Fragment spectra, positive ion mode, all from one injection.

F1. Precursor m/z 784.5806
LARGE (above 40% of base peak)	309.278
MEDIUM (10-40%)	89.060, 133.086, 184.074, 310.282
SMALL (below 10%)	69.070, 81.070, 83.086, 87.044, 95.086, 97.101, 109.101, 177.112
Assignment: Ion C40H82NO13+, likely [M+NH4]+ of C40H78O13; structure open. Confidence 0.98. Retention 315 s.
Possible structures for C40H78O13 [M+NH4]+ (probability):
CCCCCCCCC=CCCCCCCCC(=O)OCCOCCOCCOCCOCCOCCOCCOCCOCCOCCOCCO (in silico) 0.20
not listed 0.80
Assigned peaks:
89.060 C4H9O2+
133.086 C6H13O3+
177.112 C8H17O4+
184.074 C9H12O4+•
309.278 C20H37O2+

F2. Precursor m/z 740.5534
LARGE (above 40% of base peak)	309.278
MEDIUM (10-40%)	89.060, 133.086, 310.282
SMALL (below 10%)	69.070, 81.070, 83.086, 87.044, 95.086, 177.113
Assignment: Ion C38H78NO12+, likely [M+NH4]+ of C38H74O12; structure open. Likely class: Fatty Acyls. Confidence 1.00. Retention 317 s.
Possible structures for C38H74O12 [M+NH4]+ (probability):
CCCCCCCCC=CCCCCCCCC(=O)OCCOCCOCCOCCOCCOCCOCCOCCOCCOCCO (in silico) 0.22
not listed 0.78
Assigned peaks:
89.060 C4H9O2+
133.086 C6H13O3+
309.278 C20H37O2+

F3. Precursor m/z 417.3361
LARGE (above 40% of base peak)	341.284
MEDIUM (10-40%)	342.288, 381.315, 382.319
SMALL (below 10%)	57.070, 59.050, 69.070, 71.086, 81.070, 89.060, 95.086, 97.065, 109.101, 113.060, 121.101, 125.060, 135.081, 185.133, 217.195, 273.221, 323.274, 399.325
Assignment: Composition C27H45O3+; not identified further. Confidence 0.92. Retention 319 s.
Assigned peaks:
57.070 C4H9+
59.050 C3H7O+
69.070 C5H9+
71.086 C5H11+
81.070 C6H9+
95.086 C7H11+
97.065 C6H9O+
109.101 C8H13+
113.060 C6H9O2+
121.101 C9H13+
125.060 C7H9O2+
135.081 C9H11O+
185.133 C14H17+
217.195 C16H25+
273.221 C19H29O+
323.274 C24H35+ (C3H10O3 lost)
341.284 C24H37O+ (C3H8O2 lost)
381.315 C27H41O+ (2 H2O lost)
399.325 C27H43O2+ (H2O lost)

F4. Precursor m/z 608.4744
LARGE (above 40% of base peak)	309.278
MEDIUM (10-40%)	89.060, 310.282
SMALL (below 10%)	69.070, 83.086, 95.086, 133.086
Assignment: Ion C32H66NO9+, likely [M+NH4]+ of C32H62O9; structure open. Likely class: Fatty Acyls. Confidence 1.00. Retention 319 s.
Possible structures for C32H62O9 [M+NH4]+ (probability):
CCCCCCCCC=CCCCCCCCC(=O)OCCOCCOCCOCCOCCOCCOCCO (in silico) 0.17
not listed 0.83
Assigned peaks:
309.278 C20H37O2+

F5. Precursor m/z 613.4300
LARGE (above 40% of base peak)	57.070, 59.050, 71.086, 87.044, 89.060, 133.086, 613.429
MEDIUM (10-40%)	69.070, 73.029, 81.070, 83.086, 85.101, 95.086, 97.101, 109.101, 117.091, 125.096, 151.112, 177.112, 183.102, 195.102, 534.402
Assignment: Ion C32H62NaO9+, likely [M+Na]+ of C32H62O9; structure open. Likely class: Fatty Acyls. This ion alone may not settle the call. Confidence 0.91. Retention 321 s.
Assigned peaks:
57.070 C4H9+
59.050 C3H7O+
69.070 C5H9+
71.086 C5H11+
73.029 C3H5O2+
81.070 C6H9+
83.086 C6H11+
85.101 C6H13+
87.044 C4H7O2+
95.086 C7H11+
97.101 C7H13+
109.101 C8H13+
117.091 C6H13O2+
125.096 C8H13O+
151.112 C10H15O+
183.102 C10H15O3+
195.102 C11H15O3+
613.429 precursor

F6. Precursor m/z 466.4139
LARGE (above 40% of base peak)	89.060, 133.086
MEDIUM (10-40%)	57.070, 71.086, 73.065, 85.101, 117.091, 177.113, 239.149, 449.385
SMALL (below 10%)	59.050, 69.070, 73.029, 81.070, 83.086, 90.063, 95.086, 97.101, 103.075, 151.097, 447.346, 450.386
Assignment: Ion C25H56NO6+, likely [M+NH4]+ of C25H52O6; structure open. Confidence 0.90. Retention 321 s.
Possible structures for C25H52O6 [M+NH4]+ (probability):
CCCCCCCCCCCCCCCOCCOCCOCCOCCOCCO 0.43
not listed 0.57
Assigned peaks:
57.070 C4H9+
59.050 C3H7O+
69.070 C5H9+
71.086 C5H11+
73.029 C3H5O2+
73.065 C4H9O+
81.070 C6H9+
83.086 C6H11+
85.101 C6H13+
95.086 C7H11+
97.101 C7H13+
103.075 C5H11O2+
117.091 C6H13O2+
239.149 C10H23O6+
449.385 C25H53O6+ (NH3 lost)

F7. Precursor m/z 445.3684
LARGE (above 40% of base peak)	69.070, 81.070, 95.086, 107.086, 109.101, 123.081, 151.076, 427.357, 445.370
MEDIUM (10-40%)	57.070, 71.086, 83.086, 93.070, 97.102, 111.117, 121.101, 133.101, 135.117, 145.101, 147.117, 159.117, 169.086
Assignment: Tentative composition C29H49O3+. Confidence 0.81. Retention 327 s.
Assigned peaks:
57.070 C4H9+
69.070 C5H9+
71.086 C5H11+
81.070 C6H9+
83.086 C6H11+
93.070 C7H9+
95.086 C7H11+
97.102 C7H13+
107.086 C8H11+
109.101 C8H13+
111.117 C8H15+
121.101 C9H13+
123.081 C8H11O+
133.101 C10H13+
135.117 C10H15+
145.101 C11H13+
147.117 C11H15+
151.076 C9H11O2+
159.117 C12H15+
169.086 C9H13O3+
427.357 C29H47O2+ (H2O lost)
445.370 precursor

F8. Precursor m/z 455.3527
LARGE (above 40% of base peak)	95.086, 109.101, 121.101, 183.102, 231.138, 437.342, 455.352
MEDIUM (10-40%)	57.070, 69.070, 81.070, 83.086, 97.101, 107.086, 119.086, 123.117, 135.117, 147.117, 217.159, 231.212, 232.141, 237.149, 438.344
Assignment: Ion C30H47O3+, likely [M+H]+ of C30H46O3; structure open. Likely class: Prenol lipids. Confidence 0.96. Retention 328 s.
Assigned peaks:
57.070 C4H9+
69.070 C5H9+
81.070 C6H9+
83.086 C6H11+
95.086 C7H11+
97.101 C7H13+
107.086 C8H11+
109.101 C8H13+
119.086 C9H11+
121.101 C9H13+
123.117 C9H15+
135.117 C10H15+
147.117 C11H15+
183.102 C10H15O3+
217.159 C15H21O+
231.138 C15H19O2+
231.212 C17H27+
237.149 C14H21O3+
437.342 C30H45O2+ (H2O lost)
455.352 precursor

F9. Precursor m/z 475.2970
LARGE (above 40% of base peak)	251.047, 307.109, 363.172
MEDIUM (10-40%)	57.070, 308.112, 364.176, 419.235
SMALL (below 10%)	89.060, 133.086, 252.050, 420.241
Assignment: Ion C28H44O4P+, likely [M+H]+ of C28H43O4P; structure open. Likely class: Organic phosphoric acids and derivatives. Confidence 0.90. Retention 330 s.
Possible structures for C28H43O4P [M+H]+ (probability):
bis(2,4-ditert-butylphenyl) hydrogen phosphate, CC(C)(C)c1ccc(OP(=O)(O)Oc2ccc(C(C)(C)C)cc2C(C)(C)C)c(C(C)(C)C)c1 0.30
bis(2,6-ditert-butylphenyl) hydrogen phosphate, CC(C)(C)c1cccc(C(C)(C)C)c1OP(=O)(O)Oc1c(C(C)(C)C)cccc1C(C)(C)C 0.07
CC(C)(C)CC(C)(C)c1ccc(OP(=O)(O)Oc2ccc(C(C)(C)CC(C)(C)C)cc2)cc1 0.04
bis(3,5-ditert-butylphenyl) hydrogen phosphate, CC(C)(C)c1cc(OP(=O)(O)Oc2cc(C(C)(C)C)cc(C(C)(C)C)c2)cc(C(C)(C)C)c1 0.03
not listed 0.56
Assigned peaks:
57.070 C4H9+
251.047 C12H12O4P+
307.109 C16H20O4P+
363.172 C20H28O4P+
419.235 C24H36O4P+ (C4H8 lost)

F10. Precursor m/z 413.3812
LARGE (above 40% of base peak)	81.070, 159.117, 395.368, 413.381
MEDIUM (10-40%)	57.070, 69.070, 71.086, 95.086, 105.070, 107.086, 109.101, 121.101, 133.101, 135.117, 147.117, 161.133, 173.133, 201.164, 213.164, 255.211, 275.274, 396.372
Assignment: Composition C29H49O+; not identified further. Likely class: Steroids and steroid derivatives. Confidence 0.99. Retention 330 s.
Possible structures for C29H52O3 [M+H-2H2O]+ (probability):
CCC(CCC(C)C1CCC2C3CC(O)C4(O)CC(O)CCC4(C)C3CCC12C)C(C)C 0.06
CCC(CCC(C)C1CCC2C3C(O)CC4(O)CC(O)CCC4(C)C3CCC12C)C(C)C 0.04
not listed 0.90
Assigned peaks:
57.070 C4H9+
69.070 C5H9+
71.086 C5H11+
81.070 C6H9+
95.086 C7H11+
105.070 C8H9+
107.086 C8H11+
109.101 C8H13+
121.101 C9H13+
133.101 C10H13+
135.117 C10H15+
147.117 C11H15+
159.117 C12H15+
161.133 C12H17+
173.133 C13H17+
201.164 C15H21+
213.164 C16H21+
255.211 C19H27+
275.274 C20H35+
395.368 C29H47+ (H2O lost)
413.381 precursor

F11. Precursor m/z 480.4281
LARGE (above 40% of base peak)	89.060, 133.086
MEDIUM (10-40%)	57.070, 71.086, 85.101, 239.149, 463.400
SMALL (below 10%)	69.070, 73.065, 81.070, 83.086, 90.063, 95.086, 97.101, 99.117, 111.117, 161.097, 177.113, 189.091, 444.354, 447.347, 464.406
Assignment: Ion C26H58NO6+, likely [M+NH4]+ of C26H54O6; structure open. Likely class: Organooxygen compounds. Confidence 0.99. Retention 332 s.
Possible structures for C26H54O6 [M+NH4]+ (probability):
2-[2-[2-[2-(2-hexadecoxyethoxy)ethoxy]ethoxy]ethoxy]ethanol, CCCCCCCCCCCCCCCCOCCOCCOCCOCCOCCO 0.48
not listed 0.52
Assigned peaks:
57.070 C4H9+
69.070 C5H9+
71.086 C5H11+
73.065 C4H9O+
81.070 C6H9+
83.086 C6H11+
85.101 C6H13+
97.101 C7H13+
161.097 C11H13O+
239.149 C10H23O6+
463.400 C26H55O6+ (NH3 lost)

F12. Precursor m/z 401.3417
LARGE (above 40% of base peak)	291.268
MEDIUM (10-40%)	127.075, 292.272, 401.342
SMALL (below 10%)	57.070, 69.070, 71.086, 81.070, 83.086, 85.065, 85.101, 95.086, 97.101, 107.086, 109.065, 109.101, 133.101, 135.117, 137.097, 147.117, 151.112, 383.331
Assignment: Tentative composition C27H45O2+. Confidence 0.64. Retention 335 s.
Assigned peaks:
57.070 C4H9+
71.086 C5H11+
81.070 C6H9+
109.065 C7H9O+
109.101 C8H13+
127.075 C7H11O2+
291.268 C20H35O+
383.331 C27H43O+ (H2O lost)
401.342 precursor

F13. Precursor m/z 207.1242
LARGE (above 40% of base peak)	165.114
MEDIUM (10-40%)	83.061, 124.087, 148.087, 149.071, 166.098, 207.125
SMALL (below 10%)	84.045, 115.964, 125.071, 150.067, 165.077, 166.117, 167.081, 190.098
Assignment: Composition C10H15N4O+; not identified further. Confidence 1.00. Retention 336 s.
Assigned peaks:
83.061 C4H7N2+
124.087 C6H10N3+ (C4H5NO lost)
148.087 C8H10N3+ (C2H5NO lost)
149.071 C8H9N2O+ (C2H6N2 lost)
150.067 C7H8N3O+ (C3H7N lost)
165.077 C7H9N4O+ (C3H6 lost)
165.114 C8H13N4+ (C2H2O lost)
166.098 C8H12N3O+ (C2H3N lost)
207.125 precursor

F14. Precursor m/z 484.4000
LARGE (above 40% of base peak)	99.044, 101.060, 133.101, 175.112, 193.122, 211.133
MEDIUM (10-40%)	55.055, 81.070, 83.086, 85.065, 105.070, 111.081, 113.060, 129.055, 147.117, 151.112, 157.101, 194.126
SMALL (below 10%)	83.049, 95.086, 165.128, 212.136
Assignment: Ion C28H54NO5+, likely [M+NH4]+ of C28H50O5; structure open. Confidence 0.96. Retention 339 s.
Assigned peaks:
55.055 C4H7+
81.070 C6H9+
83.049 C5H7O+
83.086 C6H11+
85.065 C5H9O+
95.086 C7H11+
99.044 C5H7O2+
101.060 C5H9O2+
105.070 C8H9+
111.081 C7H11O+
113.060 C6H9O2+
129.055 C6H9O3+
133.101 C10H13+
147.117 C11H15+
151.112 C10H15O+
157.101 C12H13+
165.128 C11H17O+
175.112 C12H15O+
193.122 C12H17O2+
211.133 C12H19O3+

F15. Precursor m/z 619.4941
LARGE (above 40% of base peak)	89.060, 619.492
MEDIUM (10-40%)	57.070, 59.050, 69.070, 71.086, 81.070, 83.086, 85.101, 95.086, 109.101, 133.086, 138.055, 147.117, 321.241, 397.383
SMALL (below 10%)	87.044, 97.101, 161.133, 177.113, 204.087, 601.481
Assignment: Composition C36H68NaO6+; not identified further. Confidence 0.93. Retention 340 s.
Assigned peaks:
57.070 C4H9+
59.050 C3H7O+
69.070 C5H9+
71.086 C5H11+
81.070 C6H9+
83.086 C6H11+
85.101 C6H13+
87.044 C4H7O2+
95.086 C7H11+
97.101 C7H13+
109.101 C8H13+
147.117 C11H15+
161.133 C12H17+
601.481 C36H66NaO5+ (H2O lost)
619.492 precursor

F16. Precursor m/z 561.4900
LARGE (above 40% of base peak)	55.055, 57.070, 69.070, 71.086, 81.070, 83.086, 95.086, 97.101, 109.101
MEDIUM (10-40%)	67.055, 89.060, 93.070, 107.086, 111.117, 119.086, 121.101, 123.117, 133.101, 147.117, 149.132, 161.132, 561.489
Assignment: Composition C36H65O4+; not identified further. Confidence 1.00. Retention 341 s.
Assigned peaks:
55.055 C4H7+
57.070 C4H9+
67.055 C5H7+
69.070 C5H9+
71.086 C5H11+
81.070 C6H9+
83.086 C6H11+
93.070 C7H9+
95.086 C7H11+
97.101 C7H13+
107.086 C8H11+
109.101 C8H13+
111.117 C8H15+
119.086 C9H11+
121.101 C9H13+
123.117 C9H15+
133.101 C10H13+
147.117 C11H15+
149.132 C11H17+
161.132 C12H17+
561.489 precursor

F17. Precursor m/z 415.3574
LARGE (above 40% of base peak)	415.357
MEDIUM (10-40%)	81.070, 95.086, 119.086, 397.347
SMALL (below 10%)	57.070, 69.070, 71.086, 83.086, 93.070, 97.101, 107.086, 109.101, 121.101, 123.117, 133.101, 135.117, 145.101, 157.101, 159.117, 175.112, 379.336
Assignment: Ion C28H47O2+, likely [M+H]+ of C28H46O2; structure open. Likely class: Steroids and steroid derivatives. Confidence 0.85. Retention 344 s.
Possible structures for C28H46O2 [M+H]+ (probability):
7-Ketocampesterol, CC(C)C(C)CCC(C)C1CCC2C3C(=O)C=C4CC(O)CCC4(C)C3CCC12C 0.12
CC(C)C(C)CCC(C)C1CCC2C3C(C=O)=C4CC(O)CCC4(C)C3CCC12C 0.10
5a-Campestan-3,6-dion, CC(C)C(C)CCC(C)C1CCC2C3CC(=O)C4CC(=O)CCC4(C)C3CCC12C 0.04
CCC(CCCC1CCC2C3C(=O)C=C4CC(O)CCC4(C)C3CCC12C)C(C)C 0.04
CC(CCCC(C)(C)C)C1CCC2C3C(=O)C=C4CC(O)CCC4(C)C3CCC12C 0.03
not listed 0.67
Assigned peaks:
57.070 C4H9+
69.070 C5H9+
71.086 C5H11+
81.070 C6H9+
83.086 C6H11+
93.070 C7H9+
95.086 C7H11+
97.101 C7H13+
107.086 C8H11+
109.101 C8H13+
119.086 C9H11+
121.101 C9H13+
123.117 C9H15+
133.101 C10H13+
135.117 C10H15+
145.101 C11H13+
157.101 C12H13+
159.117 C12H15+
175.112 C12H15O+
379.336 C28H43+ (2 H2O lost)
397.347 C28H45O+ (H2O lost)
415.357 precursor

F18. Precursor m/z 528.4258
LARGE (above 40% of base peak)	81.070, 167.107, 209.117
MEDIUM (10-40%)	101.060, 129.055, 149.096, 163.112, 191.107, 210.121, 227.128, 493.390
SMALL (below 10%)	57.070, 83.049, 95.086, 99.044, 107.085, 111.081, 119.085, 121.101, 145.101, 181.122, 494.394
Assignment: Ion C30H58NO6+, likely [M+NH4]+ of C30H54O6; structure open. Confidence 0.96. Retention 344 s.
Assigned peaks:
57.070 C4H9+
81.070 C6H9+
83.049 C5H7O+
95.086 C7H11+
99.044 C5H7O2+
101.060 C5H9O2+
107.085 C8H11+
111.081 C7H11O+
119.085 C9H11+
121.101 C9H13+
129.055 C6H9O3+
145.101 C11H13+
149.096 C10H13O+
163.112 C11H15O+
167.107 C10H15O2+
181.122 C11H17O2+
191.107 C12H15O2+
209.117 C12H17O3+
227.128 C12H19O4+
493.390 C30H53O5+ (H2O + NH3 lost)

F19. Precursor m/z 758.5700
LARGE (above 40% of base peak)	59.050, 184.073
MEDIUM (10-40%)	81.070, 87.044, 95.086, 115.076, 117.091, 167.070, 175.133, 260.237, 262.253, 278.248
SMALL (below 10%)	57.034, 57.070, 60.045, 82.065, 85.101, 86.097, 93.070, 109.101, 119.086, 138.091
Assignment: Lipid: PC 34:2 (C42H80NO8P, [M+H]+). Only the total of carbons and double bonds is known. Retention 348 s.
Assigned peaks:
57.034 C3H5O+
57.070 C4H9+
59.050 C3H7O+
60.045 C2H6NO+
81.070 C6H9+
82.065 C5H8N+
85.101 C6H13+
86.097 C5H12N+
87.044 C4H7O2+
93.070 C7H9+
95.086 C7H11+
109.101 C8H13+
115.076 C6H11O2+
117.091 C6H13O2+
119.086 C9H11+
138.091 C8H12NO+
167.070 C9H11O3+
175.133 C9H19O3+
184.073 C5H15NO4P+
260.237 C18H30N+
262.253 C18H32N+
278.248 C18H32NO+

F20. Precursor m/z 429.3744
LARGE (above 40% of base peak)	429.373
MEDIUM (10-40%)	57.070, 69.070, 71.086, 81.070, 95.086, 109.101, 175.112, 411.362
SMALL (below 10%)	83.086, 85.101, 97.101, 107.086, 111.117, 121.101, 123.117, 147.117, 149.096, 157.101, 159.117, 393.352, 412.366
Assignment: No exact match. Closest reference: cholestan-6-oxo-3,5-diol (LMST01010126), CC(C)CCCC(C)C1CCC2C3CC(=O)C4(O)CC(O)CCC4(C)C3CCC12C ([M+H-H2O]+ 401.3414), shifted by +28.0313 (+C2H4). Ion formula C29H49O2+. The link is tentative. Retention 351 s.
Assigned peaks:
57.070 C4H9+
69.070 C5H9+
71.086 C5H11+
81.070 C6H9+
83.086 C6H11+
85.101 C6H13+
95.086 C7H11+
97.101 C7H13+
107.086 C8H11+
109.101 C8H13+
111.117 C8H15+
121.101 C9H13+
123.117 C9H15+
147.117 C11H15+
149.096 C10H13O+
157.101 C12H13+
159.117 C12H15+
175.112 C12H15O+
393.352 C29H45+ (2 H2O lost)
411.362 C29H47O+ (H2O lost)
429.373 precursor

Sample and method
Organism or sample type: Homo sapiens
Instrument: Q Exactive
Run details: material: feces; method: C18 reverse phase, positive ESI, Q Exactive; time: day 4; extract: ethanol-water (9:1)
MassIVE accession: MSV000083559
